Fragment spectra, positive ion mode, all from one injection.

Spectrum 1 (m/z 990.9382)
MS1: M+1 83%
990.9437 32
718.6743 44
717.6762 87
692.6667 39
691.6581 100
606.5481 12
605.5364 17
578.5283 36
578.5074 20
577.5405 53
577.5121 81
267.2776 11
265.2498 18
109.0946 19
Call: Composition C63H124NO6+; not identified further. Likely class: Glycerolipids. Estimated probability 0.99. Observed at 710 s. Collision energy 20.
Assigned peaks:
- 606.5481: C38H72NO4+
- 691.6581: C45H87O4+
- 717.6762: C47H89O4+
- 718.6743: C46H88NO4+
- 990.9437: C63H124NO6+ precursor

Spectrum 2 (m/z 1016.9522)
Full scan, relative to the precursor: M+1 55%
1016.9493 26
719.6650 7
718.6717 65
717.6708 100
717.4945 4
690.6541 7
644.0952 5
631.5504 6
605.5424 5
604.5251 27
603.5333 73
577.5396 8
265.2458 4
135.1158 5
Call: Composition C65H126NO6+; not identified further. Likely class: Glycerolipids. Estimated probability 0.99. Observed at 710 s. Collision energy 20.
Assigned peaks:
- 135.1158: C10H15+
- 603.5333: C39H71O4+
- 604.5251: C38H70NO4+
- 717.6708: C47H89O4+
- 718.6717: C46H88NO4+
- 1016.9493: C65H126NO6+ precursor

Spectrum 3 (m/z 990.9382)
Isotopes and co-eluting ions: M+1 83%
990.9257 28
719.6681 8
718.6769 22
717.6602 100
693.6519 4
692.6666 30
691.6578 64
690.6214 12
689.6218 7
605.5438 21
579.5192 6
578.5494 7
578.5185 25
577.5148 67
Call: Composition C63H124NO6+; not identified further. Likely class: Glycerolipids. Estimated probability 0.99. Observed at 710 s. Collision energy 20.
Assigned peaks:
- 577.5148: C37H69O4+
- 578.5494: C37H72NO3+
- 691.6578: C45H87O4+
- 718.6769: C46H88NO4+

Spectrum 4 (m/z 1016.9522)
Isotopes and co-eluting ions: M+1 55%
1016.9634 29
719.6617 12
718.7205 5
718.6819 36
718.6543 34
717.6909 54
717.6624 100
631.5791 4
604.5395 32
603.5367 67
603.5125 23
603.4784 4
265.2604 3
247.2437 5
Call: Composition C65H126NO6+; not identified further. Likely class: Glycerolipids. Estimated probability 0.99. Observed at 710 s. Collision energy 20.
Assigned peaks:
- 247.2437: C18H31+
- 603.5367: C39H71O4+
- 1016.9634: C65H126NO6+ precursor

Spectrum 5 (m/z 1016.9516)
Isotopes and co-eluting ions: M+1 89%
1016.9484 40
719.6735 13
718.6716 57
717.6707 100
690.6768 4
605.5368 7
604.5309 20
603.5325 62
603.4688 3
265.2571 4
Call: Composition C65H126NO6+; not identified further. Likely class: Glycerolipids. Estimated probability 0.99. Observed at 711 s. Collision energy 20.
Assigned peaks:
- 603.5325: C39H71O4+
- 604.5309: C38H70NO4+
- 690.6768: C45H88NO3+
- 717.6707: C47H89O4+
- 718.6716: C46H88NO4+
- 1016.9484: C65H126NO6+ precursor

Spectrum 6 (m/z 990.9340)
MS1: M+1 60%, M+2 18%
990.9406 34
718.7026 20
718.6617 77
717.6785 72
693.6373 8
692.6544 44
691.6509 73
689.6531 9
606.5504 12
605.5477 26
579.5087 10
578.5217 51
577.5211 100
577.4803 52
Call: Composition C63H124NO6+; not identified further. Likely class: Glycerolipids. Estimated probability 0.99. Observed at 711 s. Collision energy 20.
Assigned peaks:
- 577.5211: C37H69O4+
- 605.5477: C39H73O4+
- 692.6544: C44H86NO4+
- 693.6373: C44H85O5+
- 717.6785: C47H89O4+
- 718.7026: C47H92NO3+
- 990.9406: C63H124NO6+ precursor

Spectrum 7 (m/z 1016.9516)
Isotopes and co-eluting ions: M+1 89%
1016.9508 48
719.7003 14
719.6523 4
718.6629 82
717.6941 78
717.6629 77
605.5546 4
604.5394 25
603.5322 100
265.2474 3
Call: Composition C65H126NO6+; not identified further. Likely class: Glycerolipids. Estimated probability 0.99. Observed at 711 s. Collision energy 20.
Assigned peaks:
- 603.5322: C39H71O4+
- 719.6523: C46H87O5+
- 1016.9508: C65H126NO6+ precursor

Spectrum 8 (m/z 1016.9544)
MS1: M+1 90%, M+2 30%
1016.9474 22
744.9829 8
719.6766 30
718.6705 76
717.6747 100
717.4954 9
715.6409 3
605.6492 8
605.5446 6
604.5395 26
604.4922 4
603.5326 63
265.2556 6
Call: Composition C65H126NO6+; not identified further. Likely class: Glycerolipids. Estimated probability 0.99. Observed at 712 s. Collision energy 20.
Assigned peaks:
- 603.5326: C39H71O4+
- 717.6747: C47H89O4+
- 718.6705: C46H88NO4+
- 1016.9474: C65H126NO6+ precursor

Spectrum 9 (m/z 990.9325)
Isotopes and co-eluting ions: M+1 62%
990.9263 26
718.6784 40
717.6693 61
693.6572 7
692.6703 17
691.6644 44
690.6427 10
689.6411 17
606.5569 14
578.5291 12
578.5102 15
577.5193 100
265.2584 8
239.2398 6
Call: Ion C63H124NO6+, likely [M+NH4]+ of C63H120O6; structure open. Likely class: Glycerolipids. Estimated probability 0.96. Observed at 712 s. Collision energy 20.
Assigned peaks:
- 577.5193: C37H69O4+
- 578.5102: C36H68NO4+
- 689.6411: C45H85O4+
- 690.6427: C44H84NO4+
- 691.6644: C45H87O4+

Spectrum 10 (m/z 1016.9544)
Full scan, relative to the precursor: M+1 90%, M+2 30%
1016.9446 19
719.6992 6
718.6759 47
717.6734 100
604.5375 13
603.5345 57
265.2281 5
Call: Composition C65H126NO6+; not identified further. Likely class: Glycerolipids. Estimated probability 0.99. Observed at 712 s. Collision energy 20.
Assigned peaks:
- 603.5345: C39H71O4+
- 717.6734: C47H89O4+

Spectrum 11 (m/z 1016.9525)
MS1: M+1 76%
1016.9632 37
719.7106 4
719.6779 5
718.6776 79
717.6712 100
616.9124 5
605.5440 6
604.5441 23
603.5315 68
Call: [M+NH4]+ of TG 62:2, C65H122O6 (rule-based lipid annotation). Sum composition; the individual chains are not resolved. Observed at 713 s. Collision energy 20.
Assigned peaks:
- 603.5315: C39H71O4+
- 717.6712: C47H89O4+
- 1016.9632: C65H126NO6+ precursor

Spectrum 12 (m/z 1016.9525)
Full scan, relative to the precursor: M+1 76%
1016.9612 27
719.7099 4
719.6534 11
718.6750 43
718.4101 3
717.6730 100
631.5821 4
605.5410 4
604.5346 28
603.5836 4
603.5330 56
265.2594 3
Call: Composition C65H126NO6+; not identified further. Likely class: Glycerolipids. Estimated probability 0.99. Observed at 713 s. Collision energy 20.
Assigned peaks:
- 603.5330: C39H71O4+
- 631.5821: C38H79O6+
- 717.6730: C47H89O4+
- 719.6534: C46H87O5+
- 1016.9612: C65H126NO6+ precursor

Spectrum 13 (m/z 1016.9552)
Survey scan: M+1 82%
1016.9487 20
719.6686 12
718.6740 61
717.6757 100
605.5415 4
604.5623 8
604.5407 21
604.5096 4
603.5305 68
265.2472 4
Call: Composition C65H126NO6+; not identified further. Likely class: Glycerolipids. Estimated probability 0.99. Observed at 713 s. Collision energy 20.
Assigned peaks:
- 603.5305: C39H71O4+
- 604.5623: C39H74NO3+
- 717.6757: C47H89O4+
- 718.6740: C46H88NO4+
- 1016.9487: C65H126NO6+ precursor

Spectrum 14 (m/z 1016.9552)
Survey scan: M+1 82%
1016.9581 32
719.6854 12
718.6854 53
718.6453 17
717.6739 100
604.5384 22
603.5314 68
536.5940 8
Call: Lipid: TG 62:2 (C65H122O6, [M+NH4]+). Only the total of carbons and double bonds is known. Observed at 713 s. Collision energy 20.
Assigned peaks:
- 603.5314: C39H71O4+
- 717.6739: C47H89O4+
- 719.6854: C47H91O4+
- 1016.9581: C65H126NO6+ precursor

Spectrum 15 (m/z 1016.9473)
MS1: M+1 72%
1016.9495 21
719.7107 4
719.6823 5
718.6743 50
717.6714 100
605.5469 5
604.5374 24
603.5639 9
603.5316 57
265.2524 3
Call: Composition C65H126NO6+; not identified further. Likely class: Glycerolipids. Estimated probability 0.99. Observed at 714 s. Collision energy 20.
Assigned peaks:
- 603.5316: C39H71O4+
- 605.5469: C39H73O4+
- 717.6714: C47H89O4+
- 718.6743: C46H88NO4+
- 1016.9495: C65H126NO6+ precursor

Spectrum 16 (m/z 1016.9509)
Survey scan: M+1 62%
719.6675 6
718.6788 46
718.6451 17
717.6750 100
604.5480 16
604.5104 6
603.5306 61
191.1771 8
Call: Ion C65H126NO6+, likely [M+NH4]+ of C65H122O6; structure open. Likely class: Glycerolipids. Estimated probability 0.96. Observed at 715 s. Collision energy 20.
Assigned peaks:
- 603.5306: C39H71O4+
- 604.5480: C35H74NO6+
- 717.6750: C47H89O4+

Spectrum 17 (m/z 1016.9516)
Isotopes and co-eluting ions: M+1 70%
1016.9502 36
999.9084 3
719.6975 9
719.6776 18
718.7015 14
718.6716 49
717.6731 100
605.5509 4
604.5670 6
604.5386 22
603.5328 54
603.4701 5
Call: Composition C65H126NO6+; not identified further. Likely class: Glycerolipids. Estimated probability 0.99. Observed at 715 s. Collision energy 20.
Assigned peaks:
- 603.5328: C39H71O4+
- 604.5670: C39H74NO3+
- 717.6731: C47H89O4+
- 718.6716: C46H88NO4+
- 718.7015: C47H92NO3+
- 719.6975: C47H91O4+
- 1016.9502: C65H126NO6+ precursor

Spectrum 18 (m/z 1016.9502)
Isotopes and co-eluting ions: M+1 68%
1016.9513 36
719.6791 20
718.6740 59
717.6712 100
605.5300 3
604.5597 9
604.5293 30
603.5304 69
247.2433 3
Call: Composition C65H126NO6+; not identified further. Likely class: Glycerolipids. Estimated probability 0.99. Observed at 716 s. Collision energy 20.
Assigned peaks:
- 603.5304: C39H71O4+
- 604.5293: C38H70NO4+
- 717.6712: C47H89O4+
- 718.6740: C46H88NO4+
- 1016.9513: C65H126NO6+ precursor

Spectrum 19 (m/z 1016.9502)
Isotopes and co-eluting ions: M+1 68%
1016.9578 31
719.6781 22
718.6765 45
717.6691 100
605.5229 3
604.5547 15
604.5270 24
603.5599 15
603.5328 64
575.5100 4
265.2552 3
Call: Composition C65H126NO6+; not identified further. Likely class: Glycerolipids. Estimated probability 0.99. Observed at 716 s. Collision energy 20.
Assigned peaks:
- 603.5328: C39H71O4+
- 604.5270: C38H70NO4+
- 604.5547: C35H74NO6+
- 718.6765: C46H88NO4+
- 1016.9578: C65H126NO6+ precursor

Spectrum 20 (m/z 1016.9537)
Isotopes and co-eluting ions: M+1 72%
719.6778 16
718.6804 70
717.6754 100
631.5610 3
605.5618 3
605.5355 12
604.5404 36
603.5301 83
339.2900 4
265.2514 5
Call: triacylglycerol; TG 62:2; C65H122O6; [M+NH4]+. Observed at 716 s. Collision energy 20.
Assigned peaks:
- 265.2514: C18H33O+
- 603.5301: C39H71O4+
- 717.6754: C47H89O4+

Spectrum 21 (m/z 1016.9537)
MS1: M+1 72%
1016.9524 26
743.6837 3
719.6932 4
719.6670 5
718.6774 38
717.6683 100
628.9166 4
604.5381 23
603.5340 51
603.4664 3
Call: Composition C65H126NO6+; not identified further. Likely class: Glycerolipids. Estimated probability 0.99. Observed at 716 s. Collision energy 20.
Assigned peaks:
- 603.5340: C39H71O4+
- 719.6932: C47H91O4+
- 1016.9524: C65H126NO6+ precursor

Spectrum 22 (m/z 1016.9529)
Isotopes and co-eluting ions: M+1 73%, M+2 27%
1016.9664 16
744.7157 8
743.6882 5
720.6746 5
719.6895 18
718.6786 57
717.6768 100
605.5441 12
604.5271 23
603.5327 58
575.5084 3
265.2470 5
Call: Composition C65H126NO6+; not identified further. Likely class: Glycerolipids. Estimated probability 0.99. Observed at 717 s. Collision energy 20.
Assigned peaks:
- 603.5327: C39H71O4+
- 604.5271: C38H70NO4+
- 717.6768: C47H89O4+
- 719.6895: C47H91O4+
- 743.6882: C49H91O4+
- 1016.9664: C65H126NO6+ precursor

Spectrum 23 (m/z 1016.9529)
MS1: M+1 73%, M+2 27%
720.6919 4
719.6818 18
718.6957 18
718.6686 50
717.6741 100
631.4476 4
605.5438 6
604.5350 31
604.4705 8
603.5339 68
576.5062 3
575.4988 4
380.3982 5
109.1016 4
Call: Composition C65H126NO6+; not identified further. Likely class: Glycerolipids. Estimated probability 0.99. Observed at 717 s. Collision energy 20.
Assigned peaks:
- 603.5339: C39H71O4+
- 717.6741: C47H89O4+
- 718.6686: C46H88NO4+
- 720.6919: C46H90NO4+

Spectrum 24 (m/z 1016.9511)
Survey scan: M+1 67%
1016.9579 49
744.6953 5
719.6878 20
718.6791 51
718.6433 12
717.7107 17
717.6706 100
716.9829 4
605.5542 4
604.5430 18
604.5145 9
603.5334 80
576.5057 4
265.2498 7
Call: Ion C65H126NO6+, likely [M+NH4]+ of C65H122O6; structure open. Likely class: Glycerolipids. Estimated probability 0.96. Observed at 717 s. Collision energy 20.
Assigned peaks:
- 603.5334: C39H71O4+
- 717.6706: C47H89O4+
- 717.7107: C48H93O3+
- 719.6878: C47H91O4+
- 1016.9579: C65H126NO6+ precursor

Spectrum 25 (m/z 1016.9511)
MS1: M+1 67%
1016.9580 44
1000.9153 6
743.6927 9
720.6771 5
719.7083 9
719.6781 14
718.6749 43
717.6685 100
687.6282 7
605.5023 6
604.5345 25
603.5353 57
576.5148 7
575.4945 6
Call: Composition C65H126NO6+; not identified further. Likely class: Glycerolipids. Estimated probability 0.99. Observed at 718 s. Collision energy 20.
Assigned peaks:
- 603.5353: C39H71O4+
- 604.5345: C38H70NO4+
- 687.6282: C45H83O4+
- 718.6749: C46H88NO4+
- 743.6927: C49H91O4+
- 1016.9580: C65H126NO6+ precursor

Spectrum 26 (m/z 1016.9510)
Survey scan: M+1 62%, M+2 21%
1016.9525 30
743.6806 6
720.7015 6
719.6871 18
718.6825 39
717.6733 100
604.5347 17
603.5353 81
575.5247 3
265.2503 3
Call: Ion C65H126NO6+, likely [M+NH4]+ of C65H122O6; structure open. Likely class: Glycerolipids. Estimated probability 0.97. Observed at 718 s. Collision energy 20.
Assigned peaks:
- 603.5353: C39H71O4+
- 604.5347: C38H70NO4+
- 717.6733: C47H89O4+
- 1016.9525: C65H126NO6+ precursor

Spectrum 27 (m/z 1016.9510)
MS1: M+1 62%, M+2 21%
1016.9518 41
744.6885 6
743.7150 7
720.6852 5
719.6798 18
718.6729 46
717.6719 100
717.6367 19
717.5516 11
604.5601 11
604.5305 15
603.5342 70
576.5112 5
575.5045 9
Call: Composition C65H126NO6+; not identified further. Likely class: Glycerolipids. Estimated probability 0.99. Observed at 718 s. Collision energy 20.
Assigned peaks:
- 575.5045: C37H67O4+
- 603.5342: C39H71O4+
- 604.5305: C38H70NO4+
- 717.6367: C46H85O5+
- 717.6719: C47H89O4+
- 743.7150: C46H95O6+
- 744.6885: C48H90NO4+
- 1016.9518: C65H126NO6+ precursor

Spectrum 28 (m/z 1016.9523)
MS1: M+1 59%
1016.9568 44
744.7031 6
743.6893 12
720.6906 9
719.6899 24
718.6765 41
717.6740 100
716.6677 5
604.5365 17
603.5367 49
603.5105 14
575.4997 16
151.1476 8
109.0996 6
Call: Composition C65H126NO6+; not identified further. Likely class: Glycerolipids. Estimated probability 0.99. Observed at 719 s. Collision energy 20.
Assigned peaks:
- 151.1476: C11H19+
- 575.4997: C37H67O4+
- 603.5367: C39H71O4+
- 717.6740: C47H89O4+
- 719.6899: C47H91O4+
- 743.6893: C49H91O4+
- 744.7031: C45H94NO6+
- 1016.9568: C65H126NO6+ precursor

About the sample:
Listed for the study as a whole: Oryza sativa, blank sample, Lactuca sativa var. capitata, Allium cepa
Mass spectrometer: Waters Xevo G2 Q-Tof
This injection: tissue: caryopsis; cultivar: Gohyakumangoku; organism: Oryza sativa
Title: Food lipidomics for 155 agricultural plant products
